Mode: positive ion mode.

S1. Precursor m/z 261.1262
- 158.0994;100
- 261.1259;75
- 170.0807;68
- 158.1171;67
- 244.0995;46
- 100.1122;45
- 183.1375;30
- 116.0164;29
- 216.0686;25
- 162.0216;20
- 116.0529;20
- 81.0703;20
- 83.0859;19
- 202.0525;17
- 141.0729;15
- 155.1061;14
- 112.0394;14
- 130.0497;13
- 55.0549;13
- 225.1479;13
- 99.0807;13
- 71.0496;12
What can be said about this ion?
Likely formula C11H20N2O3S ([M+H]+, ion C11H21N2O3S+). Class: Carboxylic acids and derivatives. Confidence 0.80. Observed at 3.0 min.
Fragment ions: m/z 261.1259 C11H21N2O3S+ precursor; m/z 244.0995 C11H18NO3S+ (NH3 lost); m/z 216.0686 C9H14NO3S+ (C2H7N lost); m/z 202.0525 C8H12NO3S+ (C3H9N lost); m/z 183.1375 C11H19O2+ (H2N2OS lost); m/z 170.0807 C8H12NO3+ (C3H9NS lost); m/z 162.0216 C5H8NO3S+ (C6H13N lost); m/z 158.1171 C8H16NO2+ (C3H5NOS lost); m/z 158.0994 C8H16NS+ (C3H5NO3 lost); m/z 155.1061 C9H15O2+ (C2H6N2OS lost); m/z 141.0729 C8H13S+ (C3H8N2O3 lost); m/z 130.0497 C5H8NO3+ (C6H13NS lost); m/z 116.0529 C5H10NS+ (C6H11NO3 lost); m/z 116.0164 C4H6NOS+ (C7H15NO2 lost); m/z 112.0394 C5H6NO2+ (C6H15NOS lost); m/z 100.1122 C6H14N+ (C5H7NO3S lost); m/z 99.0807 C6H11O+ (C5H10N2O2S lost); m/z 83.0859 C6H11+ (C5H10N2O3S lost); m/z 81.0703 C6H9+ (C5H12N2O3S lost); m/z 71.0496 C4H7O+ (C7H14N2O2S lost); m/z 55.0549 C4H7+
Structure candidates for C11H20N2O3S [M+H]+, most likely first: 2-[(2-pentyl-1,3-thiazolidine-4-carbonyl)amino]acetic acid, CCCCCC1NC(C(=O)NCC(=O)O)CS1: 0.48; none of these: 0.52

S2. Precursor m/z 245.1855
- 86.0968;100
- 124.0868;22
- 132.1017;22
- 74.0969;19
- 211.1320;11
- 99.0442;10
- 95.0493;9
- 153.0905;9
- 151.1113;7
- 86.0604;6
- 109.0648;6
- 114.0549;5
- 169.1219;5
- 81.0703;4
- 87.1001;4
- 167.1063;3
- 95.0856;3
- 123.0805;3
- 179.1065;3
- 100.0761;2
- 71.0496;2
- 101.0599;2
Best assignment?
Likely formula C12H24N2O3 ([M+H]+, ion C12H25N2O3+). Class: Carboxylic acids and derivatives. Confidence 0.99. Observed at 2.3 min.
Fragment ions: m/z 169.1219 C10H17O2+ (C2H8N2O lost); m/z 153.0905 C9H13O2+ (C3H12N2O lost); m/z 151.1113 C10H15O+ (C2H10N2O2 lost); m/z 132.1017 C6H14NO2+ (C6H11NO lost); m/z 114.0549 C5H8NO2+ (C7H17NO lost); m/z 109.0648 C7H9O+ (C5H16N2O2 lost); m/z 99.0442 C5H7O2+ (C7H18N2O lost); m/z 95.0493 C6H7O+ (C6H18N2O2 lost); m/z 86.0968 C5H12N+ (C7H13NO3 lost); m/z 86.0604 C4H8NO+ (C8H17NO2 lost); m/z 74.0969 C4H12N+ (C8H13NO3 lost)
Structure candidates for C12H24N2O3 [M+H]+, most likely first: Leucylleucine, CC(C)CC(N)C(=O)NC(CC(C)C)C(=O)O: 0.15; 2-(6-aminohexanoylamino)-4-methylpentanoic acid, CC(C)CC(NC(=O)CCCCCN)C(=O)O: 0.04; H-Leu-Ile-OH, CCC(C)C(NC(=O)C(N)CC(C)C)C(=O)O: 0.03; none of these: 0.78

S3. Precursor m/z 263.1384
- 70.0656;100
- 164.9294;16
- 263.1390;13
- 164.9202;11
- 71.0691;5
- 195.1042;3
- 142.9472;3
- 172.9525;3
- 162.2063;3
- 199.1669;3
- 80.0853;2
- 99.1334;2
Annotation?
Likely formula C14H18N2O3 ([M+H]+, ion C14H19N2O3+). Confidence 0.98. Observed at 1.4 min.
Fragment ions: m/z 263.1390 C14H19N2O3+ precursor; m/z 70.0656 C4H8N+ (C10H11NO3 lost)
Structure candidates for C14H18N2O3 [M+H]+, most likely first: Prolylyphenylalanine, O=C(O)C(Cc1ccccc1)NC(=O)C1CCCN1: 0.46; none of these: 0.54

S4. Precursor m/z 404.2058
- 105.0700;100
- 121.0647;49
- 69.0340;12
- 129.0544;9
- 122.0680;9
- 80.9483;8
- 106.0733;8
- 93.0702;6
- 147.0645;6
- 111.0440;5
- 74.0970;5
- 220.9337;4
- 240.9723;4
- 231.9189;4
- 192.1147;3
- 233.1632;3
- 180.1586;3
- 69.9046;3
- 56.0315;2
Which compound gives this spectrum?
Likely formula C22H26O6 ([M+NH4]+, ion C22H30NO6+). Confidence 0.94. Observed at 4.4 min.
Fragment ions: m/z 147.0645 C6H11O4+; m/z 129.0544 C6H9O3+; m/z 121.0647 C8H9O+; m/z 111.0440 C6H7O2+; m/z 105.0700 C8H9+; m/z 93.0702 C7H9+; m/z 69.0340 C4H5O+
Structure candidates for C22H26O6 [M+NH4]+, most likely first: Cc1ccc(C2OC3COC(c4ccc(C)cc4)OC3C(C(O)CO)O2)cc1: 0.47; Cc1ccc(C2OCC(C(O)C(O)C3COC(c4ccc(C)cc4)O3)O2)cc1: 0.09; Cc1ccccc1C1OC2COC(c3ccccc3C)OC2C(C(O)CO)O1: 0.04; Cc1ccc(C2OCC(C3OC(c4ccc(C)cc4)OC3C(O)CO)O2)cc1: 0.03; none of these: 0.37

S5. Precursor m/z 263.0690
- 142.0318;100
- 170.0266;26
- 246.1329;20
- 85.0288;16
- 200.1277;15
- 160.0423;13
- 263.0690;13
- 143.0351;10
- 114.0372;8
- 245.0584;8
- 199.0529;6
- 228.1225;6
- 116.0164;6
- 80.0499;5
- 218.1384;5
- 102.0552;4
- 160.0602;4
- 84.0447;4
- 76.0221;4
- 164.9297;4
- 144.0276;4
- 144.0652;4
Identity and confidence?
Composition C9H15N2O5S+; not identified further. Class: Carboxylic acids and derivatives. Confidence 0.99. Observed at 0.5 min.
Fragment ions: m/z 263.0690 C9H15N2O5S+ precursor; m/z 245.0584 C9H13N2O4S+ (H2O lost); m/z 199.0529 C8H11N2O2S+ (CH2O2 + H2O lost); m/z 170.0266 C7H8NO2S+ (C2H7NO3 lost); m/z 160.0602 C6H10NO4+ (C3H5NOS lost); m/z 160.0423 C6H10NO2S+ (C3H5NO3 lost); m/z 142.0318 C6H8NOS+ (C3H7NO4 lost); m/z 116.0164 C4H6NOS+ (C5H9NO4 lost); m/z 114.0372 C5H8NS+ (C4H7NO5 lost); m/z 102.0552 C4H8NO2+ (C5H7NO3S lost); m/z 85.0288 C4H5O2+ (C5H10N2O3S lost); m/z 84.0447 C4H6NO+ (C5H9NO4S lost); m/z 80.0499 C5H6N+ (C4H9NO5S lost); m/z 76.0221 C2H6NS+ (C7H9NO5 lost)
Structure candidates for C9H16N2O6S [M+H-H2O]+, most likely first: O=C(O)CCC(O)NC(CS)C(=O)NCC(=O)O (in silico): 0.16; none of these: 0.84

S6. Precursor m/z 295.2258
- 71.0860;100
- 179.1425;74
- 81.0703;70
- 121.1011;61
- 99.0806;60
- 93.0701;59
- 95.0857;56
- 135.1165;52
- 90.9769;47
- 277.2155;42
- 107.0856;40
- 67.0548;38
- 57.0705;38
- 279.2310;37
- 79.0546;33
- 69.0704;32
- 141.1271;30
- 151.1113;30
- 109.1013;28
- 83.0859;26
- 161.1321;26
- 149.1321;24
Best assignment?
Lipid FA 18:3;O (C18H30O3, [M+H]+), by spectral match. The places of the oxygens and of any double bond are not determined. Compound class: fatty acid. Observed at 5.6 min.
Fragment ions: m/z 277.2155 C18H29O2+ (H2O lost); m/z 179.1425 C12H19O+ (C6H12O2 lost); m/z 161.1321 C12H17+ (C6H14O3 lost); m/z 151.1113 C10H15O+ (C8H16O2 lost); m/z 149.1321 C11H17+ (C7H14O3 lost); m/z 135.1165 C10H15+ (C8H16O3 lost); m/z 121.1011 C9H13+ (C9H18O3 lost); m/z 109.1013 C8H13+ (C10H18O3 lost); m/z 107.0856 C8H11+ (C10H20O3 lost); m/z 99.0806 C6H11O+ (C12H20O2 lost); m/z 95.0857 C7H11+; m/z 93.0701 C7H9+; m/z 83.0859 C6H11+; m/z 81.0703 C6H9+; m/z 79.0546 C6H7+; m/z 71.0860 C5H11+; m/z 69.0704 C5H9+; m/z 67.0548 C5H7+; m/z 57.0705 C4H9+

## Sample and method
Sample origin: Homo sapiens
Instrument: Q Exactive
Study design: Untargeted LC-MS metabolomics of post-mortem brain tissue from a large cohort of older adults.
Run details: material: brain tissue
Dataset: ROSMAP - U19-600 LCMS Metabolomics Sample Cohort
Keywords: brain
